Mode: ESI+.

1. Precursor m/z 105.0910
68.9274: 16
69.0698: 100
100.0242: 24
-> Composition C5H13O2+; not identified further.
Candidates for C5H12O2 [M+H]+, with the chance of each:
  3-methylbutane-1,2-diol, CC(C)C(O)CO: 0.18
  neopentyl glycol, CC(C)(CO)CO: 0.13
  CC(O)CC(C)O: 0.07
  none of these: 0.62
Peaks:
  m/z 69.0698 C5H9+ (2 H2O lost)

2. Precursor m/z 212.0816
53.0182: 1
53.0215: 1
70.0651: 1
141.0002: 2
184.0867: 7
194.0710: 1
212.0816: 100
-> Ion C12H10N3O+, likely [M+H]+ of C12H9N3O; structure open.
Candidates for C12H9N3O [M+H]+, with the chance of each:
  3-(1H-imidazol-5-ylmethylidene)-1H-indol-2-one, O=C1Nc2ccccc2C1=Cc1cnc[nH]1: 0.21
  Milrinone, Cc1nc(O)c(C#N)cc1-c1ccncc1: 0.19
  O=C1Nc2cnccc2C1=Cc1ccc[nH]1: 0.06
  none of these: 0.54
Peaks:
  m/z 212.0816 precursor
  m/z 194.0710 C12H8N3+ (H2O lost)
  m/z 184.0867 C11H10N3+ (CO lost)

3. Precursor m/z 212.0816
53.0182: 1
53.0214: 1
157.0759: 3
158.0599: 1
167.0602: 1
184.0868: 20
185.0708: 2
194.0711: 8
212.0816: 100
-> Ion C12H10N3O+, likely [M+H]+ of C12H9N3O; structure open.
Candidates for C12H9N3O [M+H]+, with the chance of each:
  3-(1H-imidazol-5-ylmethylidene)-1H-indol-2-one, O=C1Nc2ccccc2C1=Cc1cnc[nH]1: 0.21
  Milrinone, Cc1nc(O)c(C#N)cc1-c1ccncc1: 0.19
  O=C1Nc2cnccc2C1=Cc1ccc[nH]1: 0.06
  none of these: 0.54
Peaks:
  m/z 212.0816 precursor
  m/z 194.0711 C12H8N3+ (H2O lost)
  m/z 185.0708 C11H9N2O+ (HCN lost)
  m/z 184.0868 C11H10N3+ (CO lost)
  m/z 167.0602 C11H7N2+ (CH3NO lost)
  m/z 157.0759 C10H9N2+ (C2HNO lost)

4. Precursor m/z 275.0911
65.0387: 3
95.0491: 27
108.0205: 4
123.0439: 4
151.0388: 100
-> Ion C15H15O5+, likely [M+H]+ of C15H14O5; structure open.
Candidates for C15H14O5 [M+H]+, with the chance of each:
  2,2`-Dihydroxy-4,4`-dimethoxybenzophenone, COc1ccc(C(=O)c2ccc(OC)cc2O)c(O)c1: 0.19
  none of these: 0.81
Peaks:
  m/z 151.0388 C8H7O3+
  m/z 123.0439 C7H7O2+
  m/z 95.0491 C6H7O+

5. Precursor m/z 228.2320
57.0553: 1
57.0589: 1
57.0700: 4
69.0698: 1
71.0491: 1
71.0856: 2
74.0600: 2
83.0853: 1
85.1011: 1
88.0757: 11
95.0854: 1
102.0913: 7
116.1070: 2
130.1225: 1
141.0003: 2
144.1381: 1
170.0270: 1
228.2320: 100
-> [M+H]+ of C14H29NO: Tetradecanamide, CCCCCCCCCCCCCC(N)=O, or an isomer much like it. Class: Fatty Acyls.
Candidates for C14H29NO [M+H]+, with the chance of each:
  Tetradecanamide, CCCCCCCCCCCCCC(N)=O: 0.92
  none of these: 0.08
Peaks:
  m/z 228.2320 precursor
  m/z 144.1381 C8H18NO+ (C6H12 lost)
  m/z 130.1225 C7H16NO+ (C7H14 lost)
  m/z 116.1070 C6H14NO+
  m/z 102.0913 C5H12NO+
  m/z 95.0854 C7H11+
  m/z 88.0757 C4H10NO+
  m/z 85.1011 C6H13+
  m/z 83.0853 C6H11+
  m/z 74.0600 C3H8NO+
  m/z 71.0856 C5H11+
  m/z 71.0491 C4H7O+
  m/z 69.0698 C5H9+
  m/z 57.0700 C4H9+

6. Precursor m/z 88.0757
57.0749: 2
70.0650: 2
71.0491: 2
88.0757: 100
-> Composition C4H10NO+; not identified further.
Candidates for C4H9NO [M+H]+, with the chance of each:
  1-amino-2-methylprop-2-en-1-ol, C=C(C)C(N)O: 0.18
  3-aminobut-1-en-2-ol, C=C(O)C(C)N: 0.15
  2-aminobut-3-en-2-ol, C=CC(C)(N)O: 0.11
  1-imino-2-methylpropan-2-ol, CC(C)(O)C=N: 0.08
  none of these: 0.48
Peaks:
  m/z 88.0757 precursor
  m/z 71.0491 C4H7O+ (NH3 lost)
  m/z 70.0650 C4H8N+ (H2O lost)
